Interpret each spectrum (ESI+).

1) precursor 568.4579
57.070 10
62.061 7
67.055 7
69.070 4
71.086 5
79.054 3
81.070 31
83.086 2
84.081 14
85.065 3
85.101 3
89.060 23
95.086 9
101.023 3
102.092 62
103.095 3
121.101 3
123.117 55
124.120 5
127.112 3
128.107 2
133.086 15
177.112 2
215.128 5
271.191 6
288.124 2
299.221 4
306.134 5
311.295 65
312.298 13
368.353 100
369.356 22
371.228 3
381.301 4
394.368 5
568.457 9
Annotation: Ion C33H62NO6+, likely [M+H]+ of C33H61NO6; structure open. Class: Fatty Acyls. Confidence 0.93. tR 360 s.
Annotated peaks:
  m/z 568.457 C33H62NO6+ precursor
  m/z 394.368 C25H48NO2+
  m/z 368.353 C23H46NO2+
  m/z 311.295 C20H39O2+
  m/z 271.191 C15H27O4+
  m/z 215.128 C11H19O4+
  m/z 123.117 C9H15+
  m/z 102.092 C5H12NO+
  m/z 95.086 C7H11+
  m/z 84.081 C5H10N+
  m/z 81.070 C6H9+
  m/z 71.086 C5H11+
  m/z 67.055 C5H7+
  m/z 62.061 C2H8NO+
  m/z 57.070 C4H9+
Structure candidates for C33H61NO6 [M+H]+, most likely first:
  CCCCCCCCCCCCCCCCCC(=O)OCCN1C(C)(C)CC(OC(=O)CCC(=O)O)CC1(C)C (in silico): 22%
  not listed: 78%

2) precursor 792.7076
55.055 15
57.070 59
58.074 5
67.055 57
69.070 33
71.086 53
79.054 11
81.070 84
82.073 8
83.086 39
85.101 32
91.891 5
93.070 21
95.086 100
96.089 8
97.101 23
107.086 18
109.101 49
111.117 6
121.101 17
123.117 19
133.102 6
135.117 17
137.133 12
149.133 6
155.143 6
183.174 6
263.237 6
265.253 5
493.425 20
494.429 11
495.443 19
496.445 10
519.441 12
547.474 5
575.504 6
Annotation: Best ion formula, uncertain: C49H94NO6+. tR 483 s.
Annotated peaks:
  m/z 575.504 C37H67O4+
  m/z 547.474 C35H63O4+
  m/z 519.441 C33H59O4+
  m/z 495.443 C31H59O4+
  m/z 493.425 C31H57O4+
  m/z 265.253 C18H33O+
  m/z 263.237 C18H31O+
  m/z 183.174 C12H23O+
  m/z 155.143 C10H19O+
  m/z 149.133 C11H17+
  m/z 137.133 C10H17+
  m/z 135.117 C10H15+
  m/z 133.102 C10H13+
  m/z 123.117 C9H15+
  m/z 121.101 C9H13+
  m/z 111.117 C8H15+
  m/z 109.101 C8H13+
  m/z 107.086 C8H11+
  m/z 97.101 C7H13+
  m/z 95.086 C7H11+
  m/z 93.070 C7H9+
  m/z 85.101 C6H13+
  m/z 83.086 C6H11+
  m/z 81.070 C6H9+
  m/z 79.054 C6H7+
  m/z 71.086 C5H11+
  m/z 69.070 C5H9+
  m/z 67.055 C5H7+
  m/z 57.070 C4H9+
  m/z 55.055 C4H7+

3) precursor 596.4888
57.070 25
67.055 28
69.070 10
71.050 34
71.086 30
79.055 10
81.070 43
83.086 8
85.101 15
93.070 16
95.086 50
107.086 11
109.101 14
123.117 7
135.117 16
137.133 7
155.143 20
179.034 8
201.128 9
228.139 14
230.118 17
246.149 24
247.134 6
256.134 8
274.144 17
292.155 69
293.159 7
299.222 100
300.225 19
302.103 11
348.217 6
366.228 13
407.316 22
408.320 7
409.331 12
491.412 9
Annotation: The ion is C35H66NO6+. Class: Glycerolipids. Confidence 0.91. tR 391 s.
Annotated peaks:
  m/z 491.412 C31H55O4+
  m/z 409.331 C25H45O4+
  m/z 407.316 C25H43O4+
  m/z 299.222 C17H31O4+
  m/z 292.155 C16H22NO4+
  m/z 274.144 C16H20NO3+
  m/z 256.134 C16H18NO2+
  m/z 247.134 C15H19O3+
  m/z 246.149 C15H20NO2+
  m/z 230.118 C14H16NO2+
  m/z 228.139 C15H18NO+
  m/z 201.128 C14H17O+
  m/z 179.034 C9H7O4+
  m/z 155.143 C10H19O+
  m/z 137.133 C10H17+
  m/z 135.117 C10H15+
  m/z 123.117 C9H15+
  m/z 109.101 C8H13+
  m/z 107.086 C8H11+
  m/z 95.086 C7H11+
  m/z 93.070 C7H9+
  m/z 85.101 C6H13+
  m/z 83.086 C6H11+
  m/z 81.070 C6H9+
  m/z 79.055 C6H7+
  m/z 71.086 C5H11+
  m/z 71.050 C4H7O+
  m/z 69.070 C5H9+
  m/z 67.055 C5H7+
  m/z 57.070 C4H9+

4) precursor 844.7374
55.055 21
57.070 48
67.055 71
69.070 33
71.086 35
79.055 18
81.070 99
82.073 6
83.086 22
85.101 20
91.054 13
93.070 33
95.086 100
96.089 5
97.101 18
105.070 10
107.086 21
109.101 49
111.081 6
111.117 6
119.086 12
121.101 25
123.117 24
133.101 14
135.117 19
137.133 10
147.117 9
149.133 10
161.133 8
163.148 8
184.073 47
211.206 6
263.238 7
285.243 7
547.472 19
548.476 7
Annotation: Level 4: C53H98NO6+. tR 491 s.
Annotated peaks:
  m/z 547.472 C35H63O4+
  m/z 285.243 C17H33O3+
  m/z 263.238 C18H31O+
  m/z 211.206 C14H27O+
  m/z 184.073 C9H12O4+•
  m/z 163.148 C12H19+
  m/z 161.133 C12H17+
  m/z 149.133 C11H17+
  m/z 147.117 C11H15+
  m/z 137.133 C10H17+
  m/z 135.117 C10H15+
  m/z 133.101 C10H13+
  m/z 123.117 C9H15+
  m/z 121.101 C9H13+
  m/z 119.086 C9H11+
  m/z 111.117 C8H15+
  m/z 111.081 C7H11O+
  m/z 109.101 C8H13+
  m/z 107.086 C8H11+
  m/z 105.070 C8H9+
  m/z 97.101 C7H13+
  m/z 95.086 C7H11+
  m/z 93.070 C7H9+
  m/z 91.054 C7H7+
  m/z 85.101 C6H13+
  m/z 83.086 C6H11+
  m/z 81.070 C6H9+
  m/z 79.055 C6H7+
  m/z 71.086 C5H11+
  m/z 69.070 C5H9+
  m/z 67.055 C5H7+
  m/z 57.070 C4H9+
  m/z 55.055 C4H7+

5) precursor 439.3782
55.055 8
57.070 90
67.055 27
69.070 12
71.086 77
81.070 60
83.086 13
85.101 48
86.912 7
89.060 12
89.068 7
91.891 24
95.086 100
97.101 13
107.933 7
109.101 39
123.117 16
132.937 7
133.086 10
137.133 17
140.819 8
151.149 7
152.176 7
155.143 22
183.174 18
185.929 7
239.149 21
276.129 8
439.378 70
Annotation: Ion C27H51O4+, likely [M+H-H2O]+ of C27H52O5; structure open. Class: Glycerolipids. Confidence 0.91. tR 484 s.
Annotated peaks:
  m/z 439.378 C27H51O4+ precursor
  m/z 183.174 C12H23O+
  m/z 155.143 C10H19O+
  m/z 151.149 C11H19+
  m/z 137.133 C10H17+
  m/z 123.117 C9H15+
  m/z 109.101 C8H13+
  m/z 97.101 C7H13+
  m/z 95.086 C7H11+
  m/z 85.101 C6H13+
  m/z 83.086 C6H11+
  m/z 81.070 C6H9+
  m/z 71.086 C5H11+
  m/z 69.070 C5H9+
  m/z 67.055 C5H7+
  m/z 57.070 C4H9+
  m/z 55.055 C4H7+

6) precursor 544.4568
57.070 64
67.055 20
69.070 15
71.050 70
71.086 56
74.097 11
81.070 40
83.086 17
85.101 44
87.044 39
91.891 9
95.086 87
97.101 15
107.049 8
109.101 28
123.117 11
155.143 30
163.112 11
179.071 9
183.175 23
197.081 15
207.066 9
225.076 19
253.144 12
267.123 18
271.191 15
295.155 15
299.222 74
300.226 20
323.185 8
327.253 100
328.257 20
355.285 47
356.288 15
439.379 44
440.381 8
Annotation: Ion C31H62NO6+, likely [M+NH4]+ of C31H58O6; structure open. Class: Glycerolipids. Confidence 0.97. tR 371 s.
Annotated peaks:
  m/z 439.379 C27H51O4+
  m/z 355.285 C21H39O4+
  m/z 327.253 C19H35O4+
  m/z 299.222 C17H31O4+
  m/z 271.191 C15H27O4+
  m/z 253.144 C14H21O4+
  m/z 197.081 C10H13O4+
  m/z 183.175 C12H23O+
  m/z 179.071 C10H11O3+
  m/z 163.112 C11H15O+
  m/z 155.143 C10H19O+
  m/z 123.117 C9H15+
  m/z 109.101 C8H13+
  m/z 107.049 C7H7O+
  m/z 97.101 C7H13+
  m/z 95.086 C7H11+
  m/z 87.044 C4H7O2+
  m/z 85.101 C6H13+
  m/z 83.086 C6H11+
  m/z 81.070 C6H9+
  m/z 71.086 C5H11+
  m/z 71.050 C4H7O+
  m/z 69.070 C5H9+
  m/z 67.055 C5H7+
  m/z 57.070 C4H9+

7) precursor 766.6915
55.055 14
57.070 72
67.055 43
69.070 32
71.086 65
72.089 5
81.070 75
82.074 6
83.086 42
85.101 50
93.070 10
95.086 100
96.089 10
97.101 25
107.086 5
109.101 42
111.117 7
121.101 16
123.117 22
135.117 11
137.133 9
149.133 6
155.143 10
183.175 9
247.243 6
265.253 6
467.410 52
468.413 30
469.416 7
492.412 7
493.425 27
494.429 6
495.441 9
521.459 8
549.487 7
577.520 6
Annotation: Best ion formula, uncertain: C47H92NO6+. tR 478 s.
Annotated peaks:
  m/z 577.520 C37H69O4+
  m/z 549.487 C35H65O4+
  m/z 495.441 C31H59O4+
  m/z 493.425 C31H57O4+
  m/z 467.410 C29H55O4+
  m/z 265.253 C18H33O+
  m/z 247.243 C18H31+
  m/z 183.175 C12H23O+
  m/z 155.143 C10H19O+
  m/z 149.133 C11H17+
  m/z 137.133 C10H17+
  m/z 135.117 C10H15+
  m/z 123.117 C9H15+
  m/z 121.101 C9H13+
  m/z 111.117 C8H15+
  m/z 109.101 C8H13+
  m/z 107.086 C8H11+
  m/z 97.101 C7H13+
  m/z 95.086 C7H11+
  m/z 93.070 C7H9+
  m/z 85.101 C6H13+
  m/z 83.086 C6H11+
  m/z 81.070 C6H9+
  m/z 71.086 C5H11+
  m/z 69.070 C5H9+
  m/z 67.055 C5H7+
  m/z 57.070 C4H9+
  m/z 55.055 C4H7+

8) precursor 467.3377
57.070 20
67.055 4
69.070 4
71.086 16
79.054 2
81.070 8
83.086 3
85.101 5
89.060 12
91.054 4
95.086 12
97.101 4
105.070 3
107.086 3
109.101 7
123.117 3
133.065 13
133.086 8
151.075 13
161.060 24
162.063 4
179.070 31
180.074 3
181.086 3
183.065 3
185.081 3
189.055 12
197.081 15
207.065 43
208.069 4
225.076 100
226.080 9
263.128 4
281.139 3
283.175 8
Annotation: The ion is C27H47O6+. This ion alone may not settle the call. Confidence 0.93. tR 415 s.
Annotated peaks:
  m/z 225.076 C11H13O5+
  m/z 207.065 C11H11O4+
  m/z 197.081 C10H13O4+
  m/z 189.055 C11H9O3+
  m/z 179.070 C10H11O3+
  m/z 161.060 C10H9O2+
  m/z 151.075 C9H11O2+
  m/z 133.065 C9H9O+
  m/z 109.101 C8H13+
  m/z 95.086 C7H11+
  m/z 91.054 C7H7+
  m/z 85.101 C6H13+
  m/z 81.070 C6H9+
  m/z 71.086 C5H11+
  m/z 57.070 C4H9+

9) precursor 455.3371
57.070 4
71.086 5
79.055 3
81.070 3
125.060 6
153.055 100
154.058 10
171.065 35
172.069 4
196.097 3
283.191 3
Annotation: The ion is C26H47O6+. This ion alone may not settle the call. Confidence 0.93. tR 420 s.
Annotated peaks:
  m/z 171.065 C8H11O4+
  m/z 153.055 C8H9O3+
  m/z 125.060 C7H9O2+
  m/z 71.086 C5H11+

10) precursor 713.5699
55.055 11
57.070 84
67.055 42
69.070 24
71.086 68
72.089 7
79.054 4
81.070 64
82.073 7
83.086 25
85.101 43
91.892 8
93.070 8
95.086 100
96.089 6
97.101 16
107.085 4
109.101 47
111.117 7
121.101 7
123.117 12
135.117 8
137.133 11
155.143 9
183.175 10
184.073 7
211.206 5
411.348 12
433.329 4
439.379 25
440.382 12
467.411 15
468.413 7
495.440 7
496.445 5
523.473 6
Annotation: Best ion formula, uncertain: C43H78NaO6+. tR 493 s.
Annotated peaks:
  m/z 523.473 C33H63O4+
  m/z 467.411 C29H55O4+
  m/z 439.379 C27H51O4+
  m/z 411.348 C25H47O4+
  m/z 211.206 C14H27O+
  m/z 183.175 C12H23O+
  m/z 155.143 C10H19O+
  m/z 137.133 C10H17+
  m/z 135.117 C10H15+
  m/z 123.117 C9H15+
  m/z 121.101 C9H13+
  m/z 111.117 C8H15+
  m/z 109.101 C8H13+
  m/z 107.085 C8H11+
  m/z 97.101 C7H13+
  m/z 95.086 C7H11+
  m/z 93.070 C7H9+
  m/z 85.101 C6H13+
  m/z 83.086 C6H11+
  m/z 81.070 C6H9+
  m/z 71.086 C5H11+
  m/z 69.070 C5H9+
  m/z 67.055 C5H7+
  m/z 57.070 C4H9+
  m/z 55.055 C4H7+

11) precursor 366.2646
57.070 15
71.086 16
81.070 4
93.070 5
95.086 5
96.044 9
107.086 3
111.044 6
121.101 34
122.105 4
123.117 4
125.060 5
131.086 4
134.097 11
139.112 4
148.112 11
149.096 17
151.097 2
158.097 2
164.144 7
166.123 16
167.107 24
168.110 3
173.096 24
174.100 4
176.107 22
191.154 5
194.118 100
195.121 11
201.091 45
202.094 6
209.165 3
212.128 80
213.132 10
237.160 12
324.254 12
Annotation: The ion is C21H36NO4+. Confidence 0.97. tR 362 s.
Annotated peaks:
  m/z 324.254 C19H34NO3+ (C2H2O lost)
  m/z 212.128 C11H18NO3+
  m/z 201.091 C13H13O2+
  m/z 194.118 C11H16NO2+
  m/z 176.107 C11H14NO+
  m/z 173.096 C12H13O+
  m/z 167.107 C10H15O2+
  m/z 166.123 C10H16NO+
  m/z 164.144 C11H18N+
  m/z 149.096 C10H13O+
  m/z 148.112 C10H14N+
  m/z 139.112 C9H15O+
  m/z 134.097 C9H12N+
  m/z 125.060 C7H9O2+
  m/z 121.101 C9H13+
  m/z 111.044 C6H7O2+
  m/z 96.044 C5H6NO+
  m/z 95.086 C7H11+
  m/z 93.070 C7H9+
  m/z 71.086 C5H11+
  m/z 57.070 C4H9+

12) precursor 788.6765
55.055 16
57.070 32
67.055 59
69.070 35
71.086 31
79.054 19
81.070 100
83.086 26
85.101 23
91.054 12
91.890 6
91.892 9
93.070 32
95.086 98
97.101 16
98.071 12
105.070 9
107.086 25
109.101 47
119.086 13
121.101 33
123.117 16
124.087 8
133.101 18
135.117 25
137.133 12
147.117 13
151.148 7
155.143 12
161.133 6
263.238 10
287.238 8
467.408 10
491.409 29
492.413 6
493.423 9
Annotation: The ion is C47H91NNaO6+. This ion alone may not settle the call. Confidence 0.94. tR 479 s.
Annotated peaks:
  m/z 493.423 C29H58NaO4+
  m/z 467.408 C27H56NaO4+
  m/z 287.238 C20H31O+
  m/z 263.238 C18H31O+
  m/z 161.133 C12H17+
  m/z 155.143 C10H19O+
  m/z 151.148 C11H19+
  m/z 147.117 C11H15+
  m/z 137.133 C10H17+
  m/z 135.117 C10H15+
  m/z 133.101 C10H13+
  m/z 123.117 C9H15+
  m/z 121.101 C9H13+
  m/z 119.086 C9H11+
  m/z 109.101 C8H13+
  m/z 107.086 C8H11+
  m/z 105.070 C8H9+
  m/z 97.101 C7H13+
  m/z 95.086 C7H11+
  m/z 93.070 C7H9+
  m/z 91.054 C7H7+
  m/z 85.101 C6H13+
  m/z 83.086 C6H11+
  m/z 81.070 C6H9+
  m/z 79.054 C6H7+
  m/z 71.086 C5H11+
  m/z 69.070 C5H9+
  m/z 67.055 C5H7+
  m/z 57.070 C4H9+
  m/z 55.055 C4H7+

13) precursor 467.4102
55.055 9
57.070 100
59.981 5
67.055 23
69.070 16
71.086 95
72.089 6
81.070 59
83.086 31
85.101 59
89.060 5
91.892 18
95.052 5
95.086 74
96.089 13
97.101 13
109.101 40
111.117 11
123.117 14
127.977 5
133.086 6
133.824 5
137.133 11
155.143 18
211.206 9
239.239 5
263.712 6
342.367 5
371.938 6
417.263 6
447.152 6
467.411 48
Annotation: The ion is C29H55O4+. Class: Glycerolipids. Confidence 1.00. tR 459 s.
Annotated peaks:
  m/z 467.411 C29H55O4+ precursor
  m/z 211.206 C14H27O+
  m/z 155.143 C10H19O+
  m/z 137.133 C10H17+
  m/z 123.117 C9H15+
  m/z 111.117 C8H15+
  m/z 109.101 C8H13+
  m/z 97.101 C7H13+
  m/z 95.086 C7H11+
  m/z 85.101 C6H13+
  m/z 83.086 C6H11+
  m/z 81.070 C6H9+
  m/z 71.086 C5H11+
  m/z 69.070 C5H9+
  m/z 67.055 C5H7+
  m/z 57.070 C4H9+
  m/z 55.055 C4H7+

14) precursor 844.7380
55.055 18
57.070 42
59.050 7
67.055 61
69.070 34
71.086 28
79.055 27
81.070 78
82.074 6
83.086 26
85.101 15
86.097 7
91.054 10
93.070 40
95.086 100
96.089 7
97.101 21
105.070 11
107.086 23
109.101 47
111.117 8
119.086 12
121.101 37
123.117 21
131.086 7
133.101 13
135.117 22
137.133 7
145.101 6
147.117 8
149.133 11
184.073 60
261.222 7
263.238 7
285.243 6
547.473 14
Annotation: Precursor ion composition C53H98NO6+; no structure assigned. tR 396 s.
Annotated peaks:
  m/z 547.473 C35H63O4+
  m/z 285.243 C17H33O3+
  m/z 263.238 C18H31O+
  m/z 261.222 C18H29O+
  m/z 184.073 C9H12O4+•
  m/z 149.133 C11H17+
  m/z 147.117 C11H15+
  m/z 145.101 C11H13+
  m/z 137.133 C10H17+
  m/z 135.117 C10H15+
  m/z 133.101 C10H13+
  m/z 131.086 C10H11+
  m/z 123.117 C9H15+
  m/z 121.101 C9H13+
  m/z 119.086 C9H11+
  m/z 111.117 C8H15+
  m/z 109.101 C8H13+
  m/z 107.086 C8H11+
  m/z 105.070 C8H9+
  m/z 97.101 C7H13+
  m/z 95.086 C7H11+
  m/z 93.070 C7H9+
  m/z 91.054 C7H7+
  m/z 86.097 C5H12N+
  m/z 85.101 C6H13+
  m/z 83.086 C6H11+
  m/z 81.070 C6H9+
  m/z 79.055 C6H7+
  m/z 71.086 C5H11+
  m/z 69.070 C5H9+
  m/z 67.055 C5H7+
  m/z 59.050 C3H7O+
  m/z 57.070 C4H9+
  m/z 55.055 C4H7+

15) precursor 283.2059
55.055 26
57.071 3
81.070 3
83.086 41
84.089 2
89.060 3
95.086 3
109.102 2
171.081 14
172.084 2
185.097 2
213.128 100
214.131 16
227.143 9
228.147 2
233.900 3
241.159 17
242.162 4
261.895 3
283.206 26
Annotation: The ion is C20H27O+. Confidence 1.00. tR 360 s.
Annotated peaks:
  m/z 283.206 C20H27O+ precursor
  m/z 241.159 C17H21O+ (C3H6 lost)
  m/z 227.143 C16H19O+ (C4H8 lost)
  m/z 213.128 C15H17O+ (C5H10 lost)
  m/z 171.081 C12H11O+
  m/z 83.086 C6H11+
  m/z 55.055 C4H7+
Structure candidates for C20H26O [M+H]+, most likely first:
  CC(C)=CCCc1c(C)ccc2cc(C(C)C)c(O)cc12: 8%
  5,5,9-trimethyl-3-propan-2-yl-7,8-dihydro-6H-anthracen-2-ol, Cc1c2c(cc3cc(C(C)C)c(O)cc13)C(C)(C)CCC2: 7%
  not listed: 85%

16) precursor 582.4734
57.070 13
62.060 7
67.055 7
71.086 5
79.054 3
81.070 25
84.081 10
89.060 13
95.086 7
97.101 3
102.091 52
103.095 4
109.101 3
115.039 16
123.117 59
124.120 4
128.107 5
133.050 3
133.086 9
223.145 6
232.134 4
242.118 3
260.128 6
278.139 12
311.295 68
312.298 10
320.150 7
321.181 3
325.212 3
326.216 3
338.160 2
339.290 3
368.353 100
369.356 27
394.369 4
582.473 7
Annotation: The ion is C34H64NO6+. Confidence 0.93. tR 380 s.
Annotated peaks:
  m/z 582.473 C34H64NO6+ precursor
  m/z 394.369 C25H48NO2+
  m/z 368.353 C23H46NO2+
  m/z 311.295 C20H39O2+
  m/z 278.139 C15H20NO4+
  m/z 260.128 C15H18NO3+
  m/z 128.107 C7H14NO+
  m/z 123.117 C9H15+
  m/z 115.039 C5H7O3+
  m/z 102.091 C5H12NO+
  m/z 95.086 C7H11+
  m/z 84.081 C5H10N+
  m/z 81.070 C6H9+
  m/z 71.086 C5H11+
  m/z 67.055 C5H7+
  m/z 62.060 C2H8NO+
  m/z 57.070 C4H9+

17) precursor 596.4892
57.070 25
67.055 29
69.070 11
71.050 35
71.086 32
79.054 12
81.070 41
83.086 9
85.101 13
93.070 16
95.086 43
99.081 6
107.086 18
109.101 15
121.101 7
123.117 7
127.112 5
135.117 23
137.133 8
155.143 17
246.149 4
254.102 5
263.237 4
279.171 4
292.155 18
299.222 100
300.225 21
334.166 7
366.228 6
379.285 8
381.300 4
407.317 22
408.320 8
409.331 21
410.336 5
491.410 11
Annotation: [M+NH4]+ of TG 32:2, C35H62O6 (rule-based lipid annotation). tR 369 s.
Annotated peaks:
  m/z 491.410 C31H55O4+
  m/z 409.331 C25H45O4+
  m/z 407.317 C25H43O4+
  m/z 381.300 C23H41O4+
  m/z 379.285 C23H39O4+
  m/z 299.222 C17H31O4+
  m/z 292.155 C16H22NO4+
  m/z 263.237 C18H31O+
  m/z 254.102 C12H16NO5+
  m/z 155.143 C10H19O+
  m/z 137.133 C10H17+
  m/z 135.117 C10H15+
  m/z 127.112 C8H15O+
  m/z 123.117 C9H15+
  m/z 121.101 C9H13+
  m/z 109.101 C8H13+
  m/z 107.086 C8H11+
  m/z 99.081 C6H11O+
  m/z 95.086 C7H11+
  m/z 93.070 C7H9+
  m/z 85.101 C6H13+
  m/z 83.086 C6H11+
  m/z 81.070 C6H9+
  m/z 79.054 C6H7+
  m/z 71.086 C5H11+
  m/z 71.050 C4H7O+
  m/z 69.070 C5H9+
  m/z 67.055 C5H7+
  m/z 57.070 C4H9+

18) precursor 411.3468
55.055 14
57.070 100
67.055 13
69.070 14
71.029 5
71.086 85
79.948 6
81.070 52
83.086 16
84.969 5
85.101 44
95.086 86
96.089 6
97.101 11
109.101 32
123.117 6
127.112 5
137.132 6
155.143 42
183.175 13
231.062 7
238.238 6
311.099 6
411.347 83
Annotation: The ion is C25H47O4+. Class: Glycerolipids. Possibly formed in the source. Confidence 1.00. tR 474 s.
Annotated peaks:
  m/z 411.347 C25H47O4+ precursor
  m/z 183.175 C12H23O+
  m/z 155.143 C10H19O+
  m/z 137.132 C10H17+
  m/z 127.112 C8H15O+
  m/z 123.117 C9H15+
  m/z 109.101 C8H13+
  m/z 97.101 C7H13+
  m/z 95.086 C7H11+
  m/z 85.101 C6H13+
  m/z 83.086 C6H11+
  m/z 81.070 C6H9+
  m/z 71.086 C5H11+
  m/z 69.070 C5H9+
  m/z 67.055 C5H7+
  m/z 57.070 C4H9+
  m/z 55.055 C4H7+

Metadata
Species: Mus musculus
Acquired on: Q Exactive
Study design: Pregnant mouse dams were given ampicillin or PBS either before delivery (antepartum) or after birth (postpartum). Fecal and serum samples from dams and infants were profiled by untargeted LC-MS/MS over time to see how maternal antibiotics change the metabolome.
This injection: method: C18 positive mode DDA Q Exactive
Project: Maternal Infant Mouse Antibiotics
